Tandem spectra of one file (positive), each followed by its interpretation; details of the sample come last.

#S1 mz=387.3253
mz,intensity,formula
81.0699,26,C6H9+
83.0856,24,C6H11+
95.0856,44,C7H11+
107.0854,31,C8H11+
109.1013,29,C8H13+
121.1012,34,C9H13+
129.0909,37,C7H13O2+
133.1014,25,C10H13+
135.1170,45,C10H15+
147.1166,36,C11H15+
149.1323,44,C11H17+
161.1323,31,C12H17+
163.1485,23,C12H19+
173.1324,23,C13H17+
175.1483,28,C13H19+
189.1637,24,C14H21+
203.1803,26,C15H23+
215.1798,23,C16H23+
229.1949,23,C17H25+
351.3033,37,
369.3161,33,C26H41O+
387.3257,100,precursor
Interpretation: Level 3: related to the [M+H-H2O]+ ion of 24(S)-hydroxycholesterol, CC(C)C(O)CCC(C)C1CCC2C3CC=C4CC(O)CCC4(C)C3CCC12C, with +O -CH2 (+1.9793 Da). Ion formula C26H43O2+. The formula is firmer than the structure. RT = 4.8 min

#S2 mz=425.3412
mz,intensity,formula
95.0856,33,C7H11+
105.0699,17,C8H9+
107.0855,43,C8H11+
109.1011,24,C8H13+
119.0856,35,C9H11+
121.1013,31,C9H13+
133.1009,30,C10H13+
135.1169,22,C10H15+
145.1009,26,C11H13+
147.1168,60,C11H15+
149.1329,24,C11H17+
159.1168,29,C12H15+
161.1327,29,C12H17+
173.1327,19,C13H17+
177.1638,28,C13H21+
187.1481,62,C14H19+
189.1641,26,C14H21+
201.1638,100,C15H21+
203.1794,31,C15H23+
205.1586,55,C14H21O+
407.3332,29,
425.3424,42,precursor
Interpretation: The ion is C29H45O2+. Class: Prenol lipids. Confidence 0.99. RT = 4.8 min

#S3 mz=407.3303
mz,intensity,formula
95.0856,34,C7H11+
107.0855,22,C8H11+
109.1012,16,C8H13+
119.0856,34,C9H11+
121.1010,26,C9H13+
133.1012,19,C10H13+
135.1166,17,C10H15+
145.1013,37,C11H13+
149.1327,17,C11H17+
159.1171,30,C12H15+
163.1121,15,C11H15O+
163.1480,15,C12H19+
173.1323,37,C13H17+
175.1484,26,C13H19+
177.1636,39,C13H21+
187.1481,82,C14H19+
189.1635,24,C14H21+
199.1481,15,C15H19+
201.1639,98,C15H21+
205.1590,93,C14H21O+
213.1632,17,C16H21+
407.3296,100,precursor
Interpretation: The ion is C29H43O+. Confidence 0.97. RT = 4.8 min

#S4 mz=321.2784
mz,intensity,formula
67.0546,52,C5H7+
69.0702,23,C5H9+
79.0544,18,C6H7+
81.0700,90,C6H9+
83.0856,19,C6H11+
87.0441,28,C4H7O2+
91.0542,19,C7H7+
93.0699,33,C7H9+
95.0855,100,C7H11+
97.1012,16,C7H13+
105.0699,15,C8H9+
107.0855,28,C8H11+
109.1012,56,C8H13+
113.0596,36,C6H9O2+
119.0855,20,C9H11+
121.1011,47,C9H13+
123.1168,24,C9H15+
133.1012,20,C10H13+
135.1167,30,C10H15+
147.1166,16,C11H15+
149.1326,17,C11H17+
303.2683,16,C21H35O+
Interpretation: The ion is C21H37O2+. Confidence 1.00. RT = 4.8 min

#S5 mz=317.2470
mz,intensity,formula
67.0546,24,C5H7+
71.0858,24,C5H11+
79.0544,12,C6H7+
81.0337,36,C5H5O+
81.0700,22,C6H9+
83.0856,12,C6H11+
93.0699,18,C7H9+
95.0490,12,C6H7O+
95.0856,17,C7H11+
99.0804,24,C6H11O+
105.0699,14,C8H9+
107.0855,15,C8H11+
109.1014,14,C8H13+
119.0856,11,C9H11+
121.0645,11,C8H9O+
121.1012,13,C9H13+
131.0854,13,C10H11+
133.1012,15,C10H13+
145.1011,14,C11H13+
147.1168,11,C11H15+
299.2361,16,C21H31O+
317.2475,100,precursor
Interpretation: The ion is C21H33O2+. Confidence 0.99. RT = 4.9 min.
Structure candidates for C21H32O2 [M+H]+, most likely first: CCCCCC(=O)C=CC=CCCCCCCCc1ccco1 (in silico) (0.11); something else (0.89)

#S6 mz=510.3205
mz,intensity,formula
81.0701,19,C6H9+
95.0854,16,C7H11+
107.0854,23,C8H11+
119.0856,17,C9H11+
121.1011,22,C9H13+
133.1013,17,C10H13+
135.1166,26,C10H15+
136.0392,24,C7H6NO2+
147.1169,19,C11H15+
149.1327,23,C11H17+
154.0499,19,C7H8NO3+
159.1166,19,C12H15+
161.1322,23,C12H17+
175.1482,15,C13H19+
201.1636,32,C15H21+
211.1485,15,C16H19+
215.1792,41,C16H23+
218.0816,17,C12H12NO3+
236.0918,48,C12H14NO4+
321.2586,31,C24H33+
339.2683,65,C24H35O+
492.3111,100,C31H42NO4+
Interpretation: Best ion formula, uncertain: C31H44NO5+. Confidence 0.70. RT = 4.9 min.
Structure candidates for C31H45NO6 [M+H-H2O]+, most likely first: CC(CCC(=O)Nc1ccc(O)c(C(=O)O)c1)C1CCC2C3CCC4CC(O)CCC4(C)C3CC(O)C12C (in silico) (0.20); something else (0.80)

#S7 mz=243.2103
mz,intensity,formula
81.0700,12,C6H9+
93.0699,5,C7H9+
95.0855,13,C7H11+
105.0699,5,C8H9+
107.0855,8,C8H11+
109.1011,7,C8H13+
119.0853,4,C9H11+
121.1011,7,C9H13+
131.0855,2,C10H11+
133.1011,9,C10H13+
135.1167,12,C10H15+
145.1013,3,C11H13+
147.1168,13,C11H15+
149.1325,10,C11H17+
159.1168,4,C12H15+
161.1325,8,C12H17+
173.1324,7,C13H17+
187.1481,14,C14H19+
201.1636,5,C15H21+
215.1793,2,C16H23+
225.1637,4,
243.2108,100,precursor
Interpretation: The ion is C18H27+. Confidence 1.00. RT = 4.9 min

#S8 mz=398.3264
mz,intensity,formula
55.0547,2,
67.0546,6,C5H7+
69.0702,5,C5H9+
81.0700,10,C6H9+
83.0856,8,C6H11+
95.0856,14,C7H11+
97.1012,4,C7H13+
109.1012,11,C8H13+
123.1169,5,C9H15+
142.1589,4,
238.2530,100,C16H32N+
381.0658,2,
Interpretation: The ion is C23H44NO4+. Confidence 0.95. RT = 4.9 min

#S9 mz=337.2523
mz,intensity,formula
81.0701,7,C6H9+
93.0699,6,C7H9+
95.0855,7,C7H11+
107.0855,7,C8H11+
119.0855,5,C9H11+
121.1011,9,C9H13+
157.1015,6,C12H13+
159.1170,8,C12H15+
185.1324,5,C14H17+
209.1328,5,C16H17+
211.1483,8,C16H19+
213.1638,19,C16H21+
223.1483,10,C17H19+
225.1641,5,C17H21+
227.1436,7,C16H19O+
229.1589,6,C16H21O+
237.1643,5,C18H21+
241.1590,6,C17H21O+
267.2103,8,C20H27+
279.2110,5,C21H27+
319.2421,22,C24H31+
337.2531,100,precursor
Interpretation: The ion is C24H33O+. Confidence 0.99. RT = 4.9 min

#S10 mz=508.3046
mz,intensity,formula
95.0855,22,C7H11+
107.0858,27,C8H11+
119.0857,18,C9H11+
121.1013,22,C9H13+
133.1014,19,C10H13+
136.0393,70,C7H6NO2+
145.1013,23,C11H13+
154.0499,43,C7H8NO3+
157.1012,19,C12H13+
159.1166,25,C12H15+
161.1325,16,C12H17+
185.1326,17,C14H17+
199.1478,38,C15H19+
213.1638,30,C16H21+
218.0817,37,C12H12NO3+
227.1797,33,C17H23+
236.0921,95,C12H14NO4+
319.2419,46,C24H31+
337.2531,99,C24H33O+
355.2654,25,
490.2962,100,C31H40NO4+
508.3065,52,precursor
Interpretation: The ion is C31H42NO5+. Confidence 0.92. RT = 4.9 min

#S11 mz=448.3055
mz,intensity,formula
84.9220,6,
134.0601,17,C8H8NO+
160.0404,8,
178.0501,35,C9H8NO3+
186.1655,7,
196.0604,100,C9H10NO4+
273.2208,8,C19H29O+
448.3049,70,precursor
Interpretation: The ion is C26H42NO5+. Confidence 0.98. RT = 5.0 min

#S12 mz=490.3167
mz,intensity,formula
67.0546,7,C5H7+
79.0543,3,
81.0701,8,C6H9+
93.0699,4,C7H9+
95.0855,8,C7H11+
107.0855,3,
109.1012,2,
121.1011,5,C9H13+
134.0599,2,
135.1168,5,C10H15+
136.0392,3,
149.1323,2,
154.0501,2,
166.0499,6,C8H8NO3+
178.0498,6,C9H8NO3+
196.0604,14,C9H10NO4+
242.1176,11,C15H16NO2+
260.1281,10,C15H18NO3+
326.2470,2,
354.2430,20,C23H32NO2+
372.2535,100,C23H34NO3+
472.3057,12,C28H42NO5+
Interpretation: The ion is C28H44NO6+. Confidence 1.00. RT = 5.0 min

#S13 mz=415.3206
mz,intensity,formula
81.0700,8,C6H9+
93.0700,7,C7H9+
95.0855,9,C7H11+
107.0855,9,C8H11+
109.1014,7,C8H13+
119.0854,30,C9H11+
133.1014,10,C10H13+
135.1169,7,C10H15+
145.1012,10,C11H13+
147.1167,7,C11H15+
159.1169,12,C12H15+
161.1328,7,C12H17+
187.1486,5,C14H19+
199.1475,6,C15H19+
201.1640,5,C15H21+
213.1636,10,C16H21+
227.1792,9,C17H23+
241.1949,7,C18H25+
255.2109,8,C19H27+
289.2185,6,
397.3104,100,C27H41O2+
415.3237,13,precursor
Interpretation: The ion is C27H43O3+. Class: Steroids and steroid derivatives. Confidence 1.00. RT = 5.0 min

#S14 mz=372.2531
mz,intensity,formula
55.0547,5,C4H7+
67.0546,20,C5H7+
69.0702,7,C5H9+
79.0544,8,C6H7+
81.0701,21,C6H9+
93.0699,12,C7H9+
95.0855,19,C7H11+
107.0854,7,C8H11+
109.1013,6,C8H13+
121.1011,10,C9H13+
135.1167,9,C10H15+
136.0393,7,C7H6NO2+
146.0601,4,C9H8NO+
150.0549,5,C8H8NO2+
166.0499,16,C8H8NO3+
192.0652,5,C10H10NO3+
216.1383,5,C14H18NO+
242.1175,23,C15H16NO2+
260.1282,20,C15H18NO3+
326.2481,5,C22H32NO+
354.2428,36,C23H32NO2+
372.2534,100,precursor
Interpretation: The ion is C23H34NO3+. Confidence 0.99. Possibly an in-source product of S12. RT = 5.0 min

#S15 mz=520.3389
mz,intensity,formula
60.0812,4,
86.0965,19,C5H12N+
94.0326,3,
99.0568,3,
104.1069,87,C5H14NO+
124.9996,7,C2H6O4P+
184.0732,100,C5H15NO4P+
502.3294,5,C26H49NO6P+
520.3409,14,precursor
Interpretation: Level 3: LPC 18:2 | C26H50NO7P | [M+H]+. RT = 5.1 min

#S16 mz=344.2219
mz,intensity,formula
67.0545,7,C5H7+
79.0545,10,C6H7+
81.0701,16,C6H9+
95.0855,16,C7H11+
107.0857,10,C8H11+
107.1303,5,
108.0850,6,
108.0993,5,
109.1015,7,C8H13+
136.0395,8,C7H6NO2+
150.0555,5,C8H8NO2+
151.1175,5,
154.0337,5,
166.0495,7,C8H8NO3+
176.0707,7,C10H10NO2+
292.1441,11,
326.2118,41,C21H28NO2+
344.2223,100,precursor
Interpretation: Ion C21H30NO3+, likely [M+H]+ of C21H29NO3; structure open. Confidence 0.94. RT = 5.1 min.
Structure candidates for C21H29NO3 [M+H]+, most likely first: 5-epi-Smenospongine, C=C1CCCC2C1(C)CCC(C)C2(C)CC1=C(O)C(=O)C=C(N)C1=O (0.17); dysideamine, CC1=CCCC2C(C)C(C)(CC3=C(O)C(=O)C=C(N)C3=O)CCC12C (0.07); C=C1CCCC2(C)C1CCC(C)C2(C)CC1=C(O)C(=O)C=C(N)C1=O (0.07); something else (0.69)

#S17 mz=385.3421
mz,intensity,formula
84.0809,100,C5H10N+
129.1024,3,
130.0863,11,C6H12NO2+
147.1127,5,C6H15N2O2+
322.3111,10,C21H40NO+
336.2349,2,
385.3425,21,precursor
Interpretation: Ion C22H45N2O3+, likely [M+H]+ of C22H44N2O3; structure open. Class: Carboxylic acids and derivatives. Confidence 0.99. RT = 5.1 min.
Structure candidates for C22H44N2O3 [M+H]+, most likely first: 2-amino-6-(hexadecanoylamino)hexanoic acid, CCCCCCCCCCCCCCCC(=O)NCCCCC(N)C(=O)O (0.18); Lys-C16:0, CCCCCCCCCCCCCCCC(=O)NC(CCCCN)C(=O)O (0.12); something else (0.70)

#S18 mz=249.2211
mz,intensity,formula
55.0547,6,C4H7+
67.0546,32,C5H7+
69.0702,10,C5H9+
71.0494,5,C4H7O+
79.0544,10,C6H7+
81.0700,53,C6H9+
83.0856,10,C6H11+
91.0542,6,C7H7+
93.0699,17,C7H9+
95.0855,55,C7H11+
97.0648,6,C6H9O+
97.1012,7,C7H13+
107.0855,14,C8H11+
109.1012,31,C8H13+
119.0855,5,C9H11+
121.1012,23,C9H13+
123.1168,9,C9H15+
133.1011,6,C10H13+
135.1167,30,C10H15+
149.1325,19,C11H17+
231.2108,12,
249.2213,100,precursor
Interpretation: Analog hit: FA 18:2 | [M+H-H2O]+ | delta -14.0157 | -CH2. Ion formula C17H29O+. RT = 5.1 min

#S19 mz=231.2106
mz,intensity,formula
67.0545,15,C5H7+
69.0702,4,C5H9+
79.0544,13,C6H7+
81.0700,18,C6H9+
83.0856,5,C6H11+
91.0542,7,C7H7+
93.0699,29,C7H9+
95.0855,19,C7H11+
105.0698,6,C8H9+
107.0855,21,C8H11+
109.1012,12,C8H13+
119.0854,6,C9H11+
121.1011,47,C9H13+
133.1011,8,C10H13+
135.1167,51,C10H15+
147.1167,9,C11H15+
149.1325,25,C11H17+
161.1323,7,C12H17+
163.1485,4,C12H19+
175.1479,7,C13H19+
189.1633,4,C14H21+
231.2108,100,precursor
Interpretation: The ion is C17H27+. Confidence 1.00. RT = 5.1 min

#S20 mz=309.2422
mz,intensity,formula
55.0548,17,C4H7+
67.0546,79,C5H7+
69.0702,20,C5H9+
71.0494,6,C4H7O+
79.0544,36,C6H7+
81.0700,95,C6H9+
83.0857,16,C6H11+
91.0542,14,C7H7+
93.0699,58,C7H9+
95.0855,100,C7H11+
97.0649,7,C6H9O+
97.1012,8,C7H13+
105.0699,8,C8H9+
107.0855,37,C8H11+
109.1012,36,C8H13+
119.0854,6,C9H11+
121.1012,32,C9H13+
123.1169,7,C9H15+
133.1010,6,C10H13+
135.1167,24,C10H15+
147.1169,5,C11H15+
149.1325,10,C11H17+
Interpretation: The ion is C19H33O3+. Confidence 1.00. RT = 5.1 min

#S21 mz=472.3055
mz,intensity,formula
81.0700,2,
95.0855,2,
134.0600,13,C8H8NO+
153.0421,3,
160.0393,5,C9H6NO2+
178.0499,36,C9H8NO3+
196.0604,100,C9H10NO4+
372.2547,4,
454.2966,3,
472.3056,51,precursor
Interpretation: C28H42NO5+ fits the precursor and fragments; [M+H]+ of C28H41NO5. Structure not assigned. RT = 5.2 min

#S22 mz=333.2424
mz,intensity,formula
67.0546,9,C5H7+
69.0703,4,C5H9+
71.0858,83,C5H11+
81.0336,17,C5H5O+
81.0700,19,C6H9+
83.0857,7,C6H11+
93.0698,7,C7H9+
95.0857,5,C7H11+
99.0804,100,C6H11O+
105.0703,4,
109.0648,6,C7H9O+
109.1013,5,C8H13+
113.9636,4,
121.1013,4,
123.1166,13,C9H15+
133.1010,5,C10H13+
187.1327,4,C10H19O3+
191.1430,4,
219.1381,22,C14H19O2+
235.1686,5,C15H23O2+
315.2322,9,C21H31O2+
333.2426,29,precursor
Interpretation: The ion is C21H33O3+. Confidence 0.98. RT = 5.2 min

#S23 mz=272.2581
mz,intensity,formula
55.0547,4,
57.0703,4,C4H9+
71.0858,3,C5H11+
72.0811,25,C4H10N+
85.1012,2,C6H13+
90.0914,100,C4H12NO+
95.0855,3,C7H11+
255.2317,3,C16H31O2+
272.2586,13,precursor
Interpretation: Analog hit: Lauric isopropanolamide | CCCCCCCCCCCC(=O)NCC(C)O | [M+H]+ | delta +14.0157 | +CH2. Likely C16H33NO2, observed as [M+H]+. Reads as one more CH2 (methylated form or homolog). RT = 5.2 min

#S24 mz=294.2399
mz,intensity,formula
81.0336,52,C5H5O+
82.0370,13,
114.9293,4,
134.1134,5,
200.1106,5,
253.1111,5,
253.1467,12,
261.3054,4,
294.2405,100,precursor
Interpretation: Ion C16H33NNaO2+, likely [M+Na]+ of C16H33NO2; structure open. Another ion of the same compound would help confirm this. Confidence 0.92. RT = 5.2 min

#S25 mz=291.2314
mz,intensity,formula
55.0547,14,C4H7+
67.0546,85,C5H7+
69.0702,14,C5H9+
79.0544,44,C6H7+
81.0700,100,C6H9+
83.0857,13,C6H11+
91.0542,21,C7H7+
93.0699,71,C7H9+
95.0855,88,C7H11+
105.0699,20,C8H9+
107.0855,44,C8H11+
109.1012,34,C8H13+
119.0855,14,C9H11+
121.1012,37,C9H13+
123.1168,8,C9H15+
133.1012,16,C10H13+
135.1167,36,C10H15+
147.1170,11,C11H15+
149.1326,14,C11H17+
249.2219,8,C17H29O+
273.2216,10,C19H29O+
291.2316,61,precursor
Interpretation: The ion is C19H31O2+. Confidence 1.00. RT = 5.2 min

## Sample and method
Organism or sample type: Homo sapiens
MS platform: Q Exactive
Study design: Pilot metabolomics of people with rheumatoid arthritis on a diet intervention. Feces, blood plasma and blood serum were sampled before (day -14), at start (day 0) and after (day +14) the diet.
Run details: clinical group: rheumatoid arthritis; treatment: Rox diet; material: feces; time: 14 days after diet start
Title: Pilot Data - Human Rheumatoid arthritis
